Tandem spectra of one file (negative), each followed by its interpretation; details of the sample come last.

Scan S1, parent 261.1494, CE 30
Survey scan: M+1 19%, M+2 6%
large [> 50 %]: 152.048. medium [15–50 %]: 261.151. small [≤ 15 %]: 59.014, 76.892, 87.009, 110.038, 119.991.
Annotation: Composition C16H21O3-; not identified further. RT 1.2 min.
Peak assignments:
- 59.014: C2H3O2-
- 87.009: C3H3O3-
- 152.048: C8H8O3-•
- 261.151: C16H21O3- precursor

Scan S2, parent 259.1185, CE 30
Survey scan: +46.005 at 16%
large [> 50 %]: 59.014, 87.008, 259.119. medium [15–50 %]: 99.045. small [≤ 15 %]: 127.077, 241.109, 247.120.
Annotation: Composition C12H19O6-; not identified further. RT 1.2 min.
Peak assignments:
- 59.014: C2H3O2-
- 87.008: C3H3O3-
- 99.045: C5H7O2-
- 127.077: C7H11O2-
- 259.119: C12H19O6- precursor

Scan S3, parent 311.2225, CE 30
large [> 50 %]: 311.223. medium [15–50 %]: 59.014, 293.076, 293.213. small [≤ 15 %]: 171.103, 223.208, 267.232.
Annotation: Composition C18H31O4-; not identified further. RT 1.2 min.
Peak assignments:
- 59.014: C2H3O2-
- 171.103: C9H15O3-
- 267.232: C17H31O2- (CO2 lost)
- 293.213: C18H29O3- (H2O lost)
- 311.223: C18H31O4- precursor

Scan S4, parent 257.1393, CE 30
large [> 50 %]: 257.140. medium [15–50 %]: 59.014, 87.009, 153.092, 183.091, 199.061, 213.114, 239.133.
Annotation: Composition C13H21O5-; not identified further. RT 1.2 min.
Peak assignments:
- 59.014: C2H3O2-
- 87.009: C3H3O3-
- 153.092: C9H13O2-
- 199.061: C9H11O5- (C4H10 lost)
- 213.114: C11H17O4- (C2H4O lost)
- 257.140: C13H21O5- precursor

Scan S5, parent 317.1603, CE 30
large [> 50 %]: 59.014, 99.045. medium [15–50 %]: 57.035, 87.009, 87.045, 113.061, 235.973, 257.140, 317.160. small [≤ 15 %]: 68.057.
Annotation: Composition C15H25O7-; not identified further. RT 1.2 min.
Peak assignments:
- 57.035: C3H5O-
- 59.014: C2H3O2-
- 87.009: C3H3O3-
- 87.045: C4H7O2-
- 99.045: C5H7O2-
- 113.061: C6H9O2-
- 317.160: C15H25O7- precursor

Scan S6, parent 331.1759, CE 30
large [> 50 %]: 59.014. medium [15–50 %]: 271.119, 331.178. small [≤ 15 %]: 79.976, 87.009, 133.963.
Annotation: Composition C16H27O7-; not identified further. RT 1.2 min.
Peak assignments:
- 59.014: C2H3O2-
- 87.009: C3H3O3-
- 271.119: C13H19O6- (C3H8O lost)
- 331.178: C16H27O7- precursor

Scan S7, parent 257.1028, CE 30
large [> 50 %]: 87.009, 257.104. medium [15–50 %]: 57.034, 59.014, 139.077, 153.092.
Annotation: Composition C12H17O6-; not identified further. RT 1.2 min.
Peak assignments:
- 57.034: C3H5O-
- 59.014: C2H3O2-
- 87.009: C3H3O3-
- 139.077: C8H11O2-
- 153.092: C9H13O2-
- 257.104: C12H17O6- precursor

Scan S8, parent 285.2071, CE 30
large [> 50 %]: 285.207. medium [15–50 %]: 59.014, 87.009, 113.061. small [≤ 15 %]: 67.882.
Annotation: Composition C16H29O4-; not identified further. RT 1.2 min.
Peak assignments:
- 59.014: C2H3O2-
- 87.009: C3H3O3-
- 113.061: C6H9O2-
- 285.207: C16H29O4- precursor

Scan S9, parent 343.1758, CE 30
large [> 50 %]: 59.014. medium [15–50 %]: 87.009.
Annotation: Composition C17H27O7-; not identified further. RT 1.3 min.
Peak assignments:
- 59.014: C2H3O2-
- 87.009: C3H3O3-

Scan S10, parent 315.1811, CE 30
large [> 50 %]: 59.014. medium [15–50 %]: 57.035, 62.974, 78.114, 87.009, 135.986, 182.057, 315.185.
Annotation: Composition C16H27O6-; not identified further. RT 1.3 min.
Peak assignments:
- 57.035: C3H5O-
- 59.014: C2H3O2-
- 87.009: C3H3O3-
- 315.185: C16H27O6- precursor

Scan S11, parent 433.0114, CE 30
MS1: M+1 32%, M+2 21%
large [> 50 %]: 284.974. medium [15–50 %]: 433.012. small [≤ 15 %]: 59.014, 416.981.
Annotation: Unknown. RT 1.3 min.

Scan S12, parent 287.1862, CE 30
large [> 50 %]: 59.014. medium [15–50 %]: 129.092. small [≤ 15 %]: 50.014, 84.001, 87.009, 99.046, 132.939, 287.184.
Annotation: Composition C15H27O5-; not identified further. RT 1.3 min.
Peak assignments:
- 59.014: C2H3O2-
- 87.009: C3H3O3-
- 99.046: C5H7O2-
- 129.092: C7H13O2-
- 287.184: C15H27O5- precursor

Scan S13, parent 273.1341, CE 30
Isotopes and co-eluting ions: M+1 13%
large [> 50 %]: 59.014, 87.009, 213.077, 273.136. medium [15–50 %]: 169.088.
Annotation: Composition C13H21O6-; not identified further. RT 1.3 min.
Peak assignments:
- 59.014: C2H3O2-
- 87.009: C3H3O3-
- 213.077: C10H13O5- (C3H8O lost)
- 273.136: C13H21O6- precursor

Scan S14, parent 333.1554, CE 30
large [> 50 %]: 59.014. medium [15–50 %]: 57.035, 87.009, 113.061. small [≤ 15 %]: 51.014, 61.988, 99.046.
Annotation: Composition C15H25O8-; not identified further. RT 1.3 min.
Peak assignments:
- 57.035: C3H5O-
- 59.014: C2H3O2-
- 87.009: C3H3O3-
- 113.061: C6H9O2-

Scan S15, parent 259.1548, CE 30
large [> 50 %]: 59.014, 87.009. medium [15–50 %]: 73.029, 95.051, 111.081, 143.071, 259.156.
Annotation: Composition C13H23O5-; not identified further. RT 1.3 min.
Peak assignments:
- 59.014: C2H3O2-
- 73.029: C3H5O2-
- 87.009: C3H3O3-
- 95.051: C6H7O-
- 111.081: C7H11O-
- 143.071: C7H11O3-
- 259.156: C13H23O5- precursor

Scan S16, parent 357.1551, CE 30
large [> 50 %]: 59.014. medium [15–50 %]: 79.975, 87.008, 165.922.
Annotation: Composition C17H25O8-; not identified further. RT 1.3 min.
Peak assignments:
- 59.014: C2H3O2-
- 87.008: C3H3O3-

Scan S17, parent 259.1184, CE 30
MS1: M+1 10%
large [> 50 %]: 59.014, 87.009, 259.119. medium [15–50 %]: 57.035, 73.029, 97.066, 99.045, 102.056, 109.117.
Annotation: Composition C12H19O6-; not identified further. RT 1.3 min.
Peak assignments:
- 57.035: C3H5O-
- 59.014: C2H3O2-
- 73.029: C3H5O2-
- 87.009: C3H3O3-
- 97.066: C6H9O-
- 99.045: C5H7O2-
- 259.119: C12H19O6- precursor

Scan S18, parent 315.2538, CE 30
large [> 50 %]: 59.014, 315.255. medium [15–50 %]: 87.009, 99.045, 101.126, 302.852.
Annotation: Composition C18H35O4-; not identified further. RT 1.3 min.
Peak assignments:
- 59.014: C2H3O2-
- 87.009: C3H3O3-
- 99.045: C5H7O2-
- 315.255: C18H35O4- precursor

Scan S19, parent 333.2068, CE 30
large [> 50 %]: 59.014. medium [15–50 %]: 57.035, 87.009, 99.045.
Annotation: Composition C20H29O4-; not identified further. RT 1.3 min.
Peak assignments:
- 57.035: C3H5O-
- 59.014: C2H3O2-
- 87.009: C3H3O3-
- 99.045: C5H7O2-

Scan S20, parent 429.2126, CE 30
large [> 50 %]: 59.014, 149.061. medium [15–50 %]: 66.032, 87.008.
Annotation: Composition C21H33O9-; not identified further. RT 1.3 min.
Peak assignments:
- 59.014: C2H3O2-
- 87.008: C3H3O3-
- 149.061: C9H9O2-

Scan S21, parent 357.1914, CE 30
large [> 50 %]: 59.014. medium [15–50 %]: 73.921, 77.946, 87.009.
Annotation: Composition C18H29O7-; not identified further. RT 1.3 min.
Peak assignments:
- 59.014: C2H3O2-
- 87.009: C3H3O3-

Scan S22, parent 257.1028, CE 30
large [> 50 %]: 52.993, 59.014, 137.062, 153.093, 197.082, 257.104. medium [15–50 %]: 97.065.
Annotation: Composition C12H17O6-; not identified further. RT 1.3 min.
Peak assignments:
- 59.014: C2H3O2-
- 97.065: C6H9O-
- 137.062: C8H9O2-
- 153.093: C9H13O2-
- 197.082: C10H13O4- (C2H4O2 lost)
- 257.104: C12H17O6- precursor

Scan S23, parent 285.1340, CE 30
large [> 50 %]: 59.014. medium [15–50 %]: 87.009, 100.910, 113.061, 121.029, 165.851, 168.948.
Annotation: Composition C14H21O6-; not identified further. RT 1.4 min.
Peak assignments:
- 59.014: C2H3O2-
- 87.009: C3H3O3-
- 113.061: C6H9O2-
- 121.029: C7H5O2-

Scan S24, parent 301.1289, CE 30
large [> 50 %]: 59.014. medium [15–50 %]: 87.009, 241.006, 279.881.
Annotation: Composition C14H21O7-; not identified further. RT 1.4 min.
Peak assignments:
- 59.014: C2H3O2-
- 87.009: C3H3O3-

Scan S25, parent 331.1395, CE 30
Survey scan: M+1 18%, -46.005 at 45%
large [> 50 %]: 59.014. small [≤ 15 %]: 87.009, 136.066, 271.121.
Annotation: Composition C15H23O8-; not identified further. RT 1.4 min.
Peak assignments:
- 59.014: C2H3O2-
- 87.009: C3H3O3-

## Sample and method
Source: Caenorhabditis elegans
Acquired on: Thermo Orbitrap ID-X Tribrid
Preparation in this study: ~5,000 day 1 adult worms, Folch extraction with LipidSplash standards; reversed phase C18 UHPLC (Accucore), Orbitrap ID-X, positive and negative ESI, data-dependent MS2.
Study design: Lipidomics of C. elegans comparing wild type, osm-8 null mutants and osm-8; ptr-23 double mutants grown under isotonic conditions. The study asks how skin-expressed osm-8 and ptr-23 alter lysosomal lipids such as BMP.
Sample metadata: genotype: wild type; method: negative mode lipidomics, C18; material: whole worms (day 1 adults); medium: NGM plates with OP50, 51 mM NaCl; time: day 1 adult
Title: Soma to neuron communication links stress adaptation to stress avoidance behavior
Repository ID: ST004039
